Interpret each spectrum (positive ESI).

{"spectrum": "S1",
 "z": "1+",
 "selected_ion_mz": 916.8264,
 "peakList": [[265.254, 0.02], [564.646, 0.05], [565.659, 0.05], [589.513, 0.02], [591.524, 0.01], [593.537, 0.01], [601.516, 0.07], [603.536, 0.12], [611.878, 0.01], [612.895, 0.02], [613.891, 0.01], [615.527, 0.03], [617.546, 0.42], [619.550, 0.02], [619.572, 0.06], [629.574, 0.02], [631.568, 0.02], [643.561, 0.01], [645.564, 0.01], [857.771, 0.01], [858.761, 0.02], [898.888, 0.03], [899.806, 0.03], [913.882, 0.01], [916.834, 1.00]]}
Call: Lipid: TG 55:3 (C58H106O6, [M+NH4]+). Retention 10.8 min.
Peak assignments: 564.646 C39H82N+ | 601.516 C39H69O4+ | 603.536 C39H71O4+ | 617.546 C40H73O4+ | 631.568 C41H75O4+ | 899.806 C58H107O6+ loss of NH3 | 916.834 precursor

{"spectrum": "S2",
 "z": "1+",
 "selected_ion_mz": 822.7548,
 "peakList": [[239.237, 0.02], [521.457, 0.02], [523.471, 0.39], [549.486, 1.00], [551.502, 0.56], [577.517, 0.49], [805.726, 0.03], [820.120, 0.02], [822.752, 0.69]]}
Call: triacylglycerol; TG 48:1; C51H96O6; [M+NH4]+. Sum composition; the individual chains are not resolved. Retention 10.3 min.
Peak assignments: 523.471 C33H63O4+ | 549.486 C35H65O4+ | 551.502 C35H67O4+ | 577.517 C37H69O4+ | 822.752 precursor

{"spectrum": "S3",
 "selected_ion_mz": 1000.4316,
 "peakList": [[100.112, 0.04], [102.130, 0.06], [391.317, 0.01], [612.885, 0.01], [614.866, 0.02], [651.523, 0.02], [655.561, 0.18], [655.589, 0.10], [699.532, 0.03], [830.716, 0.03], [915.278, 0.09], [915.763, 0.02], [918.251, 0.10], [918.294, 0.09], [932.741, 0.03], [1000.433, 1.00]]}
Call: Unassigned. Retention 10.5 min.

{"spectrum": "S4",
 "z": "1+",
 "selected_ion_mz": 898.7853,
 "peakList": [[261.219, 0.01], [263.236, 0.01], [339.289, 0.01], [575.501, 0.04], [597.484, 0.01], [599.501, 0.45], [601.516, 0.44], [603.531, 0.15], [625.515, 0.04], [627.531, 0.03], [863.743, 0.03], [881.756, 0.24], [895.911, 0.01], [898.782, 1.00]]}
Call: Level 3: TG 54:5 | C57H100O6 | [M+NH4]+. Retention 10.3 min.
Peak assignments: 575.501 C37H67O4+ | 599.501 C39H67O4+ | 601.516 C39H69O4+ | 603.531 C39H71O4+ | 625.515 C41H69O4+ | 627.531 C41H71O4+ | 863.743 C57H99O5+ loss of H2O + NH3 | 881.756 C57H101O6+ loss of NH3 | 898.782 precursor

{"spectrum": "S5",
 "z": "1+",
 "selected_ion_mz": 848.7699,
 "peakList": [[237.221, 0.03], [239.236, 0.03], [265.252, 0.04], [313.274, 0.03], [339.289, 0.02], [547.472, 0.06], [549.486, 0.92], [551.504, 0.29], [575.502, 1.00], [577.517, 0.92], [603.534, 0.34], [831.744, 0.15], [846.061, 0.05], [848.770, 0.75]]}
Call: Lipid: TG 50:2 (C53H98O6, [M+NH4]+). Only the total of carbons and double bonds is known. Retention 10.3 min.
Peak assignments: 265.252 C18H33O+ | 547.472 C35H63O4+ | 549.486 C35H65O4+ | 551.504 C35H67O4+ | 575.502 C37H67O4+ | 577.517 C37H69O4+ | 603.534 C39H71O4+ | 831.744 C53H99O6+ loss of NH3 | 848.770 precursor

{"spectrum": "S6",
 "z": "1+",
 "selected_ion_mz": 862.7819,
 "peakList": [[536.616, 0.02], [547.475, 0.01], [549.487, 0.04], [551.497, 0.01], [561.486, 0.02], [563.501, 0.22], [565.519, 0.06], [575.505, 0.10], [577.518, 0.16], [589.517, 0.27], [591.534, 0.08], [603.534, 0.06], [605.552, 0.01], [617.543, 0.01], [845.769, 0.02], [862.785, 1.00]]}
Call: Lipid: TG 51:2 (C54H100O6, [M+NH4]+). Sum composition; the individual chains are not resolved. Retention 10.5 min.
Peak assignments: 536.616 C37H78N+ | 549.487 C35H65O4+ | 561.486 C36H65O4+ | 563.501 C36H67O4+ | 565.519 C36H69O4+ | 575.505 C37H67O4+ | 577.518 C37H69O4+ | 589.517 C38H69O4+ | 591.534 C38H71O4+ | 603.534 C39H71O4+ | 862.785 precursor

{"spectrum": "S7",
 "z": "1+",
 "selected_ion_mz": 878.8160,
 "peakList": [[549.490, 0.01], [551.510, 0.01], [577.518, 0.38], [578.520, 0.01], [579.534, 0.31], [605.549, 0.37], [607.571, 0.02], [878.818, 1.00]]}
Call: Level 3: TG 52:1 | C55H104O6 | [M+NH4]+. Sum composition; the individual chains are not resolved. Retention 10.9 min.
Peak assignments: 577.518 C37H69O4+ | 579.534 C37H71O4+ | 605.549 C39H73O4+ | 878.818 precursor

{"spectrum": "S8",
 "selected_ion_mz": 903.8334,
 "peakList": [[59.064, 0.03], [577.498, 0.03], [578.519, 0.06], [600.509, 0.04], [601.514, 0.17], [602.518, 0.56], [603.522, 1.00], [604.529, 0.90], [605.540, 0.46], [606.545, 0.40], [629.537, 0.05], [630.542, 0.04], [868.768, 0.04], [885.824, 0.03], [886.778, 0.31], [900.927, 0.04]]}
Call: Not annotated. Retention 10.5 min.

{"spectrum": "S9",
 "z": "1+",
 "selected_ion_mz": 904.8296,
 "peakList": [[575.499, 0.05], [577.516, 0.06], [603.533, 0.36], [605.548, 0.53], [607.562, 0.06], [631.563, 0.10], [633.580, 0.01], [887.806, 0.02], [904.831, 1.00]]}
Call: Level 3: TG 54:2 | C57H106O6 | [M+NH4]+. Only the total of carbons and double bonds is known. Retention 10.9 min.
Peak assignments: 575.499 C37H67O4+ | 577.516 C37H69O4+ | 603.533 C39H71O4+ | 605.548 C39H73O4+ | 607.562 C39H75O4+ | 631.563 C41H75O4+ | 904.831 precursor

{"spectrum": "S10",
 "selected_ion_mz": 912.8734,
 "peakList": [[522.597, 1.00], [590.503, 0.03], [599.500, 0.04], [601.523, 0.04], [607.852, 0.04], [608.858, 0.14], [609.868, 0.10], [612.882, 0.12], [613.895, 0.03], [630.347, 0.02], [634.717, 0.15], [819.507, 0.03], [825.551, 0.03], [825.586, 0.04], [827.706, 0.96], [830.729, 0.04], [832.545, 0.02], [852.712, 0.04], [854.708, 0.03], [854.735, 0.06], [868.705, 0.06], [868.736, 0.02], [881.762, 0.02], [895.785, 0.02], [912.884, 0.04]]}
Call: No annotation. Retention 10.3 min.

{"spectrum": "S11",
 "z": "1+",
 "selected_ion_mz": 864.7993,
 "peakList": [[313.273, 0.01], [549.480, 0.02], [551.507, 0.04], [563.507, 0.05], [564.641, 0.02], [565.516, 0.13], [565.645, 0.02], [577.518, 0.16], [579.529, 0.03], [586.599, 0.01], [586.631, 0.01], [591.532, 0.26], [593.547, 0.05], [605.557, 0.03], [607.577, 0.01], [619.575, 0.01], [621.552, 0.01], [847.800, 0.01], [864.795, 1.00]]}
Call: [M+NH4]+ of TG 51:1, C54H102O6 (rule-based lipid annotation). Only the total of carbons and double bonds is known. Retention 10.7 min.
Peak assignments: 564.641 C39H82N+ | 565.516 C36H69O4+ | 577.518 C37H69O4+ | 591.532 C38H71O4+ | 593.547 C38H73O4+ | 864.795 precursor

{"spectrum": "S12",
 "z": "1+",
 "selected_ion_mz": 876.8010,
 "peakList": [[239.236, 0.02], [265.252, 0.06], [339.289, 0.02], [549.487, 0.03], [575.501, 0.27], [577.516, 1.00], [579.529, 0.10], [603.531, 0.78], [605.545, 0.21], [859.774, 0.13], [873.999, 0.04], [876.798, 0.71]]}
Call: triacylglycerol; TG 52:2; C55H102O6; [M+NH4]+. Sum composition; the individual chains are not resolved. Retention 10.6 min.
Peak assignments: 265.252 C18H33O+ | 575.501 C37H67O4+ | 577.516 C37H69O4+ | 603.531 C39H71O4+ | 859.774 C55H103O6+ loss of NH3 | 876.798 precursor

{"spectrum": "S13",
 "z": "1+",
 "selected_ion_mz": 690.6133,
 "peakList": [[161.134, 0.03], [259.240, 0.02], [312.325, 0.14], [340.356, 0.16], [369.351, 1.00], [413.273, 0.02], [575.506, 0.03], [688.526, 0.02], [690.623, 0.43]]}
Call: Lipid: CE 20:4 (C47H76O2, [M+NH4]+). Retention 10.6 min.
Peak assignments: 312.325 C20H42NO+ | 340.356 C22H46NO+ | 369.351 C27H45+ | 690.623 precursor

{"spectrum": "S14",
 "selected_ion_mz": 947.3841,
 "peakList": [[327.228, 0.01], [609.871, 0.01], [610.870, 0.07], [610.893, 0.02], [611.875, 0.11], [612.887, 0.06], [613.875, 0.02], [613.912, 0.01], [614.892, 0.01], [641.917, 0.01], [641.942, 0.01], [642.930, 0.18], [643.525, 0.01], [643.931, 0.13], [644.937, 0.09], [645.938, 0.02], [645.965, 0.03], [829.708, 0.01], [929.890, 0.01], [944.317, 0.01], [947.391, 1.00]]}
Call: No annotation. Retention 10.7 min.

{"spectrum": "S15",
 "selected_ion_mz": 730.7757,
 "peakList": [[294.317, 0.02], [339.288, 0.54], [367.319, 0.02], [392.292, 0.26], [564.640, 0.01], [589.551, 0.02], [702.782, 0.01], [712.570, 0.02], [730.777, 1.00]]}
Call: Unassigned. Retention 10.9 min.

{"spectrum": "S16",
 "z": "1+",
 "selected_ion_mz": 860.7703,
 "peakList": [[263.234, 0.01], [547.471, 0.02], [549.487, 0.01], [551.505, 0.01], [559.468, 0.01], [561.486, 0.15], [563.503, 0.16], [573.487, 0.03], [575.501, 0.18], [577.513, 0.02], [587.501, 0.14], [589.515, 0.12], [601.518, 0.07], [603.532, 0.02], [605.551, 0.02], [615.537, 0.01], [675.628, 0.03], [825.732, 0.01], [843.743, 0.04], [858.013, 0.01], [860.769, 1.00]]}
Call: triacylglycerol; TG 51:3; C54H98O6; [M+NH4]+. Retention 10.3 min.
Peak assignments: 547.471 C35H63O4+ | 549.487 C35H65O4+ | 561.486 C36H65O4+ | 563.503 C36H67O4+ | 573.487 C37H65O4+ | 575.501 C37H67O4+ | 587.501 C38H67O4+ | 589.515 C38H69O4+ | 601.518 C39H69O4+ | 603.532 C39H71O4+ | 605.551 C39H73O4+ | 615.537 C40H71O4+ | 675.628 C44H83O4+ | 825.732 C54H97O5+ loss of H2O + NH3 | 843.743 C54H99O6+ loss of NH3 | 860.769 precursor

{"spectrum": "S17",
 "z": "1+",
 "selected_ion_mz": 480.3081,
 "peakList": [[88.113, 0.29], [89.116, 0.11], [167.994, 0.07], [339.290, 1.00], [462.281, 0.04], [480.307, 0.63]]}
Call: lysophosphatidylethanolamine; LPE 18:1; C23H46NO7P; [M+H]+. The chain is known only by its carbons and double bonds. Retention 10.9 min.
Peak assignments: 88.113 C5H14N+ | 339.290 C21H39O3+ | 480.307 precursor

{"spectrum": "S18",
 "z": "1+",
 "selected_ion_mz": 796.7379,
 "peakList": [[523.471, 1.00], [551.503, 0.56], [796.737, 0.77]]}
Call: Lipid: TG 46:0 (C49H94O6, [M+NH4]+). Retention 10.3 min.
Peak assignments: 523.471 C33H63O4+ | 551.503 C35H67O4+ | 796.737 precursor

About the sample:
Organism: Mus musculus
Sample metadata: material: dorsal root ganglia; time: 16 weeks of age; strain: C57BL/6; treatment: control diet
Dataset: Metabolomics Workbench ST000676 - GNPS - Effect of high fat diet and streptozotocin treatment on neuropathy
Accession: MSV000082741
